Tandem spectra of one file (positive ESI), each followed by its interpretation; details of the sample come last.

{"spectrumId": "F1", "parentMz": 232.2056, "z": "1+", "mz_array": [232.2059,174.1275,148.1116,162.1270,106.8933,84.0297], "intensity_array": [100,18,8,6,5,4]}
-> Ion C16H26N+, likely [M+H]+ of C16H25N; structure open. It comes off at 8.7 min.
Assigned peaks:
  148.1116 C10H14N+ loss of C6H12
  162.1270 C11H16N+ loss of C5H10
  174.1275 C12H16N+ loss of C4H10
  232.2059 C16H26N+ (precursor)

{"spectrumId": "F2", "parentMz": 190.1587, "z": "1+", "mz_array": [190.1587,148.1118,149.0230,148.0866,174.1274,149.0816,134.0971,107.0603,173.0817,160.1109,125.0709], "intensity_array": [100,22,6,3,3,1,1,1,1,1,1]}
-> Composition C13H20N+; not identified further. It comes off at 8.8 min.
Assigned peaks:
  134.0971 C9H12N+ loss of C4H8
  148.1118 C10H14N+ loss of C3H6
  174.1274 C12H16N+ loss of CH4
  190.1587 C13H20N+ (precursor)

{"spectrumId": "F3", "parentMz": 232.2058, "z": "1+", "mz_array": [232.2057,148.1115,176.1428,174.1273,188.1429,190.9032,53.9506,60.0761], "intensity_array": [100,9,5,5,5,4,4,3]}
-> Composition C16H26N+; not identified further. It comes off at 9.1 min.
Possible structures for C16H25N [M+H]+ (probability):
  N-(3,7-dimethyloct-7-enyl)aniline, C=C(C)CCCC(C)CCNc1ccccc1: 0.08
  N-ethyl-N-(3-methylbut-3-enyl)-3-propan-2-ylaniline, C=C(C)CCN(CC)c1cccc(C(C)C)c1: 0.05
  none of these: 0.87
Assigned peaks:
  148.1115 C10H14N+ loss of C6H12
  174.1273 C12H16N+ loss of C4H10
  176.1428 C12H18N+ loss of C4H8
  188.1429 C13H18N+ loss of C3H8
  232.2057 C16H26N+ (precursor)

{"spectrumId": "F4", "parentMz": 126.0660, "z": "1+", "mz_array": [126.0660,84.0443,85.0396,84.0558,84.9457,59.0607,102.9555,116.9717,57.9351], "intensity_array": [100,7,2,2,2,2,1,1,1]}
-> Composition C5H8N3O+; not identified further. It comes off at 9.5 min.
Assigned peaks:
  59.0607 C2H7N2+ loss of C3HNO
  84.0443 C4H6NO+ loss of CH2N2
  84.0558 C3H6N3+ loss of C2H2O
  85.0396 C3H5N2O+ loss of C2H3N
  126.0660 C5H8N3O+ (precursor)

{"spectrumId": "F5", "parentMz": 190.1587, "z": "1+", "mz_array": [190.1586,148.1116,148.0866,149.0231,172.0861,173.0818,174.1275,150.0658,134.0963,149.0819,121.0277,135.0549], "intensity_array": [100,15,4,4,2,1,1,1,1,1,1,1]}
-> Composition C13H20N+; not identified further. It comes off at 9.1 min.
Assigned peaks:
  134.0963 C9H12N+ loss of C4H8
  148.1116 C10H14N+ loss of C3H6
  174.1275 C12H16N+ loss of CH4
  190.1586 C13H20N+ (precursor)

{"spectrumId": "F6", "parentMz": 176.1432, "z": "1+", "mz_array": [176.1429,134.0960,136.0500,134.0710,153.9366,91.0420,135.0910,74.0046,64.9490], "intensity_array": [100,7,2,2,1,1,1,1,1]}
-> Composition C12H18N+; not identified further. It comes off at 9.5 min.
Assigned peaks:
  91.0420 C6H5N+•
  134.0960 C9H12N+ loss of C3H6
  176.1429 C12H18N+ (precursor)

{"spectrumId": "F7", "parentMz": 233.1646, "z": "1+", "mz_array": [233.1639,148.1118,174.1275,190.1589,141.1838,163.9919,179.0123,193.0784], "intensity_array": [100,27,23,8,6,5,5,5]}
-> Composition C14H21N2O+; not identified further. It comes off at 8.7 min.
Assigned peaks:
  148.1118 C10H14N+ loss of C4H7NO
  174.1275 C12H16N+ loss of C2H5NO
  190.1589 C13H20N+ loss of HNCO
  233.1639 C14H21N2O+ (precursor)

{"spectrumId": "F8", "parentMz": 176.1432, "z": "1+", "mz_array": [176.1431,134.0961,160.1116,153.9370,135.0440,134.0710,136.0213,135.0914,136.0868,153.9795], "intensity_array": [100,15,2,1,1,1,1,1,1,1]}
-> Composition C12H18N+; not identified further. It comes off at 8.9 min.
Assigned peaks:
  134.0961 C9H12N+ loss of C3H6
  160.1116 C11H14N+ loss of CH4
  176.1431 C12H18N+ (precursor)

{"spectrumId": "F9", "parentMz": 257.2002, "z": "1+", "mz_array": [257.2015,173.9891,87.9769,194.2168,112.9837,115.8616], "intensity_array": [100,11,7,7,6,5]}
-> Unknown. It comes off at 8.8 min.

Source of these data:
Mass spectrometer: Q Exactive
This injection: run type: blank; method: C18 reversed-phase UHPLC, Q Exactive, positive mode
Title: SEED - Rat Cecum
Keywords: SEED, CMI, rat, cecum
